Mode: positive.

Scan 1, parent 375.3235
VS [over 50%] at m/z 123.0427 [C7H7O2+] / 375.3230 [C25H43O2+ precursor].
W [up to 4%] at m/z 85.1013 / 124.0455 / 137.0580 [C8H9O2+].
Assignment: The ion is C25H43O2+. Retention time: 11.5 min.
Chance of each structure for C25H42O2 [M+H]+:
- 2-nonadec-1-enylbenzene-1,3-diol, CCCCCCCCCCCCCCCCCC=Cc1c(O)cccc1O, p=0.12
- 2-nonadecylcyclohexa-2,5-diene-1,4-dione, CCCCCCCCCCCCCCCCCCCC1=CC(=O)C=CC1=O, p=0.03
- none of these, p=0.85

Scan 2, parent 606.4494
VS [over 50%] at m/z 257.2095 [C15H29O3+] / 606.4505 [C32H65NO7P+ precursor].
S [15 to 50%] at m/z 184.0709 [C5H15NO4P+] / 258.2137 / 350.2446 [C17H37NO4P+] / 465.4290 [C30H57O3+ (loss of C2H8NO4P)].
M [4 to 15%] at m/z 95.0818 / 104.1082 / 183.1729 [C12H23O+] / 201.1844 [C12H25O2+] / 226.2160 [C14H28NO+] / 243.1949 [C14H27O3+] / 271.2256 [C16H31O3+] / 380.2193 [C17H35NO6P+] / 466.4319 / 603.4039 / 603.5052 / 604.5126.
Assignment: The ion is C32H65NO7P+. Likely class: Glycerophospholipids. Retention time: 11.8 min.

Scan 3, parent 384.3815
VS [over 50%] at m/z 384.3819 [C24H50NO2+ precursor].
M [4 to 15%] at m/z 95.0853 [C7H11+] / 106.0650 / 111.1143 [C8H15+] / 122.0939 [C8H12N+] / 171.1367 [C10H19O2+] / 366.3706 [C24H48NO+ (loss of H2O)] / 367.3560 [C24H47O2+ (loss of NH3)].
W [up to 4%] at m/z 81.0680 [C6H9+] / 85.0986 / 105.0705 [C8H9+] / 115.0746 [C6H11O2+] / 117.0737 / 147.1168 [C11H15+] / 154.8582 / 189.1145 / 271.2079 / 366.4520.
Assignment: The ion is C24H50NO2+. Retention time: 11.9 min.
Chance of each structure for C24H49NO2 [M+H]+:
- NAE 22:0, CCCCCCCCCCCCCCCCCCCCCC(=O)NCCO, p=0.21
- none of these, p=0.79

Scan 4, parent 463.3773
VS [over 50%] at m/z 463.3777 [C29H51O4+ precursor].
S [15 to 50%] at m/z 139.0743 [C8H11O2+] / 445.3642 [C29H49O3+ (loss of H2O)].
M [4 to 15%] at m/z 125.0589 [C7H9O2+] / 127.0743 [C7H11O2+] / 177.0881 [C11H13O2+] / 319.2997 [C22H39O+ (loss of C7H12O3)] / 347.3272 [C24H43O+ (loss of C5H8O3)] / 417.3738 [C28H49O2+ (loss of CH2O2)].
W [up to 4%] at m/z 83.0842 [C6H11+] / 111.1190 / 126.0207 / 163.0728 [C10H11O2+] / 165.0896 [C10H13O2+] / 166.0838 / 373.3163 / 444.3294 / 446.3643.
Assignment: Ion formula probably C29H51O4+. Retention time: 11.9 min.

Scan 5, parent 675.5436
VS [over 50%] at m/z 184.0715 [C5H15NO4P+].
S [15 to 50%] at m/z 675.5437 [C37H76N2O6P+ precursor].
M [4 to 15%] at m/z 185.0748 / 538.5208.
W [up to 4%] at m/z 124.9983 / 534.4861.
Assignment: Level 3: SM 32:1;O2 | C37H75N2O6P | [M+H]+. Retention time: 11.4 min.

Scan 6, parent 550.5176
VS [over 50%] at m/z 550.5187 [C35H68NO3+ precursor].
M [4 to 15%] at m/z 280.2626 [C18H34NO+] / 282.2779 [C18H36NO+] / 298.2725 [C18H36NO2+] / 300.2878 [C18H38NO2+].
W [up to 4%] at m/z 247.0849 / 250.2493 [C17H32N+] / 268.2588 [C17H34NO+] / 283.2792 / 291.0721 / 296.2921 [C19H38NO+] / 299.2750 / 301.2899 / 532.5118 / 534.5263 / 547.3188 / 547.3885 / 548.4062.
Assignment: The ion is C35H68NO3+. Retention time: 12.2 min.

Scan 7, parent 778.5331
VS [over 50%] at m/z 184.0718 [C5H15NO4P+].
S [15 to 50%] at m/z 480.2758 / 778.5334 [C44H77NO8P+ precursor].
M [4 to 15%] at m/z 124.9988 [C2H6O4P+] / 126.0201 / 185.0734 / 337.2475 / 355.2620 [C24H35O2+] / 462.2650 / 481.2758 / 498.2850 / 775.5668 / 776.5753.
W [up to 4%] at m/z 104.1063 / 119.0836 / 159.1166 / 238.2482 / 463.2646.
Assignment: Lipid: PC 36:6 (C44H76NO8P, [M+H]+). Retention time: 12.0 min.

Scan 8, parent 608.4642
VS [over 50%] at m/z 184.0713 [C5H15NO4P+] / 608.4653 [C32H67NO7P+ precursor].
S [15 to 50%] at m/z 104.1056 [C5H14NO+].
M [4 to 15%] at m/z 124.9977 [C2H6O4P+] / 185.0737 / 590.4586.
W [up to 4%] at m/z 86.0957 / 166.0595 / 258.1070 [C8H21NO6P+] / 425.4037 / 591.4611 / 606.4520 / 606.4930.
Assignment: Fragments are those of a lysophosphatidylcholine. Mass fits LPC 24:0, C32H66NO7P, as [M+H]+. Retention time: 11.6 min.

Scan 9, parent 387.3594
VS [over 50%] at m/z 387.3586 [C27H47O+ precursor].
S [15 to 50%] at m/z 85.0637 [C5H9O+].
M [4 to 15%] at m/z 83.0859 [C6H11+] / 105.0678 [C8H9+] / 109.0999 [C8H13+] / 111.1165 [C8H15+] / 121.0975 / 122.0943 / 135.1132 / 145.1022 / 149.1301 [C11H17+] / 175.1459 [C13H19+] / 207.1656 / 215.1756 [C16H23+ (loss of C11H24O)] / 369.3480 [C27H45+ (loss of H2O)] / 370.3459.
W [up to 4%] at m/z 97.1012 [C7H13+] / 161.1290.
Assignment: The ion is C27H47O+. Likely class: Steroids and steroid derivatives. Retention time: 11.3 min.
Chance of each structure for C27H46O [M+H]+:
- Cholesterol, CC(C)CCCC(C)C1CCC2C3CC=C4CC(O)CCC4(C)C3CCC12C, p=0.20
- 5alpha-cholest-7-en-3beta-ol, CC(C)CCCC(C)C1CCC2C3=CCC4CC(O)CCC4(C)C3CCC21C, p=0.07
- CC(C)CCCC(C)C1CCC2C3CC(O)C45CC4CCC5(C)C3CCC12C, p=0.06
- Cholestan-3-One, CC(C)CCCC(C)C1CCC2C3CCC4CC(=O)CCC4(C)C3CCC12C, p=0.04
- CC(C)CCCC(C)C1CCC2C3CCC4CCCC(=O)C4(C)C3CCC12C, p=0.03
- none of these, p=0.60

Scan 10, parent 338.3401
VS [over 50%] at m/z 338.3399 [C22H44NO+ precursor].
M [4 to 15%] at m/z 321.3132 [C22H41O+ (loss of NH3)].
W [up to 4%] at m/z 81.0691 [C6H9+] / 83.0851 [C6H11+] / 95.0842 [C7H11+] / 97.1007 [C7H13+] / 100.0749 [C5H10NO+] / 109.1004 [C8H13+] / 111.1158 [C8H15+] / 114.0897 [C6H12NO+] / 121.1005 [C9H13+] / 125.0947 [C8H13O+] / 128.1048 [C7H14NO+] / 135.1160 [C10H15+] / 142.1204 [C8H16NO+ (loss of C14H28)] / 184.1673 [C11H22NO+ (loss of C11H22)] / 303.3044 [C22H39+ (loss of H2O + NH3)] / 322.3175.
Assignment: Lipid FA 22:1 amide (C22H43NO, [M+H]+), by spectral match. Belongs to fatty acid amide. Retention time: 11.5 min.

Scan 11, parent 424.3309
VS [over 50%] at m/z 165.0892 [C10H13O2+] / 424.3320 [C29H44O2+ precursor].
M [4 to 15%] at m/z 81.0700 [C6H9+] / 109.1006 [C8H13+] / 137.1315 [C10H17+] / 149.1312 [C11H17+] / 164.0812 / 166.0932 / 203.1043 [C13H15O2+] / 205.1207 [C13H17O2+].
W [up to 4%] at m/z 95.0863 [C7H11+] / 121.0990 [C9H13+] / 123.1143 [C9H15+] / 135.1160 [C10H15+] / 137.0945 [C9H13O+] / 177.0894 [C11H13O2+] / 203.1777 [C15H23+] / 231.1335 [C15H19O2+ (loss of C14H25)].
Assignment: Formula only (level 4): ion C29H44O2+; adduct uncertain. Retention time: 12.2 min.

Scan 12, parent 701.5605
VS [over 50%] at m/z 184.0715 [C5H15NO4P+].
S [15 to 50%] at m/z 701.5594 [C39H78N2O6P+ precursor].
M [4 to 15%] at m/z 124.9983 / 185.0736.
Assignment: C39H78N2O6P+; most likely C39H77N2O6P as [M+H]+. No structure assigned. Likely class: Sphingolipids. Retention time: 11.6 min.

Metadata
Species: Mus musculus
MS platform: maXis
Preparation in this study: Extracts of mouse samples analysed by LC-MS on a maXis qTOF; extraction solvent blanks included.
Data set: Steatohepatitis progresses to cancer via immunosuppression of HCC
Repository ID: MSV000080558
